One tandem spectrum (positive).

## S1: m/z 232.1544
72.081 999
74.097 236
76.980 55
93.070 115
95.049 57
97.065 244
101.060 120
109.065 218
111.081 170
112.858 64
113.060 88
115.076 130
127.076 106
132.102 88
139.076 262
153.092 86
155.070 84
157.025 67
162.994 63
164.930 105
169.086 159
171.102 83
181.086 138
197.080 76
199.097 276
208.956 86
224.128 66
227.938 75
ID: Composition C11H22NO4+; not identified further. Estimated probability 1.00. RT 70 s.
Annotated peaks: 72.081 C4H10N+; 74.097 C4H12N+; 93.070 C7H9+; 95.049 C6H7O+; 97.065 C6H9O+; 101.060 C5H9O2+; 109.065 C7H9O+; 111.081 C7H11O+; 113.060 C6H9O2+; 115.076 C6H11O2+; 127.076 C7H11O2+; 132.102 C6H14NO2+; 139.076 C8H11O2+ (loss of C3H11NO2); 153.092 C9H13O2+ (loss of C2H9NO2); 155.070 C8H11O3+ (loss of C3H11NO); 169.086 C9H13O3+ (loss of C2H9NO); 171.102 C9H15O3+ (loss of C2H7NO)

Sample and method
Organism: Mus musculus
MS platform: Q Exactive
Sample metadata: material: feces; treatment: mono-colonized with Parabacteroides goldsteinii
Study: Mono-Colonized GF Reporter Mice
Keywords: Germ-free, Mouse
Accession: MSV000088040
